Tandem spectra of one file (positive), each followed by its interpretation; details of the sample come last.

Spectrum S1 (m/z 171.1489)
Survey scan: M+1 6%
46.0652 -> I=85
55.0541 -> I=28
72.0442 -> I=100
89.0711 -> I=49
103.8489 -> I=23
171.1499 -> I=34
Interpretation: [M+H]+ of C9H18N2O: 3-Cyclohexyl-1,1-dimethylurea, CN(C)C(=O)NC1CCCCC1. Likely class: Organic carbonic acids and derivatives. (p = 0.91). Retention time: 195 s. Collision energy 50.
Structure candidates for C9H18N2O [M+H]+, most likely first: 3-Cyclohexyl-1,1-dimethylurea, CN(C)C(=O)NC1CCCCC1 0.91; something else 0.09

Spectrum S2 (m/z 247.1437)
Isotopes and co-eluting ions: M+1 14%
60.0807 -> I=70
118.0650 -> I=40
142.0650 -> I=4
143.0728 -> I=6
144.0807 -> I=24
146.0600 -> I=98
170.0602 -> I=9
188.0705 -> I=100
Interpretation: The precursor loses C3H9N (trimethylamine) to 188.0705. Marker ions: 60.0807 protonated trimethylamine. [M+H]+, C14H18N2O2, C[N+](C)(C)C(Cc1c[nH]c2ccccc12)C(=O)[O-], Hypaphorine [level 2] Regioisomers cannot be ruled out by MS2. Class: Organic acids and derivatives / Carboxylic acids and derivatives. Retention time: 196 s. Collision energy 50.

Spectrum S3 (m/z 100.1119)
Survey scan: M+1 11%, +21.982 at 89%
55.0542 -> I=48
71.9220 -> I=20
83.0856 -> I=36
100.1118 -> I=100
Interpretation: The ion is C6H14N+. (p = 1.00). Retention time: 196 s. Collision energy 50.

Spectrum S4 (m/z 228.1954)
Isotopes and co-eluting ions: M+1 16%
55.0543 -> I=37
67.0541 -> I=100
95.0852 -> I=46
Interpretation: The ion is C13H26NO2+. (p = 0.99). Retention time: 197 s. Collision energy 50.

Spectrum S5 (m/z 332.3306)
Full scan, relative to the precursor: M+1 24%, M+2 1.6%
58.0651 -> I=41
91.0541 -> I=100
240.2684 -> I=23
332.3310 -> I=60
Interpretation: Benzyl-dimethyl-tetradecylammonium, CCCCCCCCCCCCCC[N+](C)(C)Cc1ccccc1 or a close isomer (C23H42N, [M]+). Likely class: Benzene and substituted derivatives. (p = 0.97). Retention time: 198 s. Collision energy 50.
Structure candidates for C23H42N [M]+, most likely first: Benzyl-dimethyl-tetradecylammonium, CCCCCCCCCCCCCC[N+](C)(C)Cc1ccccc1 0.97; something else 0.03

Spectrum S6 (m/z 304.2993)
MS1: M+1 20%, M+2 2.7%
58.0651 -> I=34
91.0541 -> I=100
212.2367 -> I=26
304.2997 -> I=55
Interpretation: The ion is C21H38N+. Likely class: Benzene and substituted derivatives. (p = 1.00). Retention time: 198 s. Collision energy 50.

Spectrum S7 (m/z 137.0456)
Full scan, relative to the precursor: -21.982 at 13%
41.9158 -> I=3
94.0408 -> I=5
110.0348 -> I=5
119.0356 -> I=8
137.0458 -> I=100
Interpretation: Ion C5H5N4O+, likely [M+H]+ of C5H4N4O; structure open. (p = 0.92). Retention time: 198 s. Collision energy 50.
Structure candidates for C5H4N4O [M+H]+, most likely first: Hypoxanthine, Oc1ncnc2nc[nH]c12 0.43; Allopurinol, Oc1ncnc2n[nH]cc12 0.09; 3-hydroxyimidazo[4,5-d]pyridazine, On1cnc2cnncc21 0.08; something else 0.40

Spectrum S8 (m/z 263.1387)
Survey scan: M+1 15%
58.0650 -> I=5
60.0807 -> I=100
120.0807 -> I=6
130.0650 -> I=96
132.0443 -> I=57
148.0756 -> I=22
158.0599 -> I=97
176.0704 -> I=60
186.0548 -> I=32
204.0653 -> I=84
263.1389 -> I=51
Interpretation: The ion is C14H19N2O3+. (p = 1.00). Retention time: 200 s. Collision energy 50.
Structure candidates for C14H18N2O3 [M]+, most likely first: C[N+](C)(C)C(Cc1c[nH]c2ccc(O)cc12)C(=O)[O-] 0.30; something else 0.70

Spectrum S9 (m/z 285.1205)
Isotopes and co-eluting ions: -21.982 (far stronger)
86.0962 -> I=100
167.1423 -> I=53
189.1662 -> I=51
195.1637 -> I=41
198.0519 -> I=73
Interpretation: The ion is C14H18N2NaO3+. This ion alone may not settle the call. (p = 0.98). Retention time: 200 s. Collision energy 50.

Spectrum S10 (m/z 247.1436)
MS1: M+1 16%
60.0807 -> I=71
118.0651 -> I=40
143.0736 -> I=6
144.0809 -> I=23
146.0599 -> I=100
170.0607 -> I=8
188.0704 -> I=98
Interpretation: [M+H]+ of Hypaphorine (C14H18N2O2); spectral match. C[N+](C)(C)C(Cc1c[nH]c2ccccc12)C(=O)[O-]. Class: Organic acids and derivatives / Carboxylic acids and derivatives. Retention time: 201 s. Collision energy 50.

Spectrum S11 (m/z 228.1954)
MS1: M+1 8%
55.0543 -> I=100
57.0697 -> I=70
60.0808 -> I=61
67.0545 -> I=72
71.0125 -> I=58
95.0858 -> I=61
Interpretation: The ion is C13H26NO2+. (p = 0.99). Retention time: 202 s. Collision energy 50.

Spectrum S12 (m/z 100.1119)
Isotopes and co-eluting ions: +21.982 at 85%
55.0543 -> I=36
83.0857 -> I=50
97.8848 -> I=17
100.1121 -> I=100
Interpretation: Main product ions: 83.0857 C6H11+, 55.0543 C4H7+. The ion is C6H14N+. (p = 1.00). Retention time: 202 s. Collision energy 50.

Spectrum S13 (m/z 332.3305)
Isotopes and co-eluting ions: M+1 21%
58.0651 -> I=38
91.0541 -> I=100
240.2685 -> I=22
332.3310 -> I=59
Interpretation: Benzyl-dimethyl-tetradecylammonium, CCCCCCCCCCCCCC[N+](C)(C)Cc1ccccc1 or a close isomer (C23H42N, [M]+). Likely class: Benzene and substituted derivatives. (p = 0.97). Retention time: 203 s. Collision energy 50.
Structure candidates for C23H42N [M]+, most likely first: Benzyl-dimethyl-tetradecylammonium, CCCCCCCCCCCCCC[N+](C)(C)Cc1ccccc1 0.97; something else 0.03

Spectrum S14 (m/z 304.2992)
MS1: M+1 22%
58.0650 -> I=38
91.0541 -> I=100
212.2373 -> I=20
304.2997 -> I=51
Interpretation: Fragment formulas: 212.2373 C14H30N+, 91.0541 C7H7+, 58.0650 C3H8N+. Benzododecinium, CCCCCCCCCCCC[N+](C)(C)Cc1ccccc1 or a close isomer (C21H38N, [M]+). Likely class: Benzene and substituted derivatives. (p = 0.97). Retention time: 203 s. Collision energy 50.
Structure candidates for C21H38N [M]+, most likely first: Benzododecinium, CCCCCCCCCCCC[N+](C)(C)Cc1ccccc1 0.97; something else 0.03

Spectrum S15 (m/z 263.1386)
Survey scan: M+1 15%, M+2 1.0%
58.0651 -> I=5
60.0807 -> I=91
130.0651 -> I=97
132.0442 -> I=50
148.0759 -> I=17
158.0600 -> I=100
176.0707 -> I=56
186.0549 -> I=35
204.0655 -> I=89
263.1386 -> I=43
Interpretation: Peaks explained: 158.0600 C10H8NO+, 130.0651 C9H8N+. The ion is C14H19N2O3+. (p = 1.00). Retention time: 204 s. Collision energy 50.
Structure candidates for C14H18N2O3 [M]+, most likely first: C[N+](C)(C)C(Cc1c[nH]c2ccc(O)cc12)C(=O)[O-] 0.30; something else 0.70

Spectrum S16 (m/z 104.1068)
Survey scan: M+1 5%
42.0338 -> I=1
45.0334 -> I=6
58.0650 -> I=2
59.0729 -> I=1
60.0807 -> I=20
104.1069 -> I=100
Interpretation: Fragment formulas: 60.0807 C3H10N+, 58.0650 C3H8N+, 45.0334 C2H5O+. [M]+ of C5H14NO: Choline, C[N+](C)(C)CCO. Likely class: Organonitrogen compounds. (p = 0.95). Retention time: 204 s. Collision energy 50.
Structure candidates for C5H14NO [M]+, most likely first: Choline, C[N+](C)(C)CCO 0.95; something else 0.05

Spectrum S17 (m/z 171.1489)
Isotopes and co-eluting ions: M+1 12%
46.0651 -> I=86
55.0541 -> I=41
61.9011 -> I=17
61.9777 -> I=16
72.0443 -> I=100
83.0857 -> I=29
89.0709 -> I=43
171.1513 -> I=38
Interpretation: [M+H]+ of C9H18N2O: 3-Cyclohexyl-1,1-dimethylurea, CN(C)C(=O)NC1CCCCC1. Likely class: Organic carbonic acids and derivatives. (p = 0.92). Retention time: 205 s. Collision energy 50.
Structure candidates for C9H18N2O [M+H]+, most likely first: 3-Cyclohexyl-1,1-dimethylurea, CN(C)C(=O)NC1CCCCC1 0.92; something else 0.08

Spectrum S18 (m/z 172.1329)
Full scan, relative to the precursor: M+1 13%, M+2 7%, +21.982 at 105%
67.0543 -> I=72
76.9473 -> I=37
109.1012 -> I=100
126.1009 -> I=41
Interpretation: The ion is C9H18NO2+. Likely class: Carboxylic acids and derivatives. (p = 1.00). Retention time: 205 s. Collision energy 50.

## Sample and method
Organism or sample type: Homo sapiens (uninfected)
Acquired on: Thermo Orbitrap Exploris 240
Dose: 41 µM
Health: uninfected
Time: 8 h
Material: red blood cells
This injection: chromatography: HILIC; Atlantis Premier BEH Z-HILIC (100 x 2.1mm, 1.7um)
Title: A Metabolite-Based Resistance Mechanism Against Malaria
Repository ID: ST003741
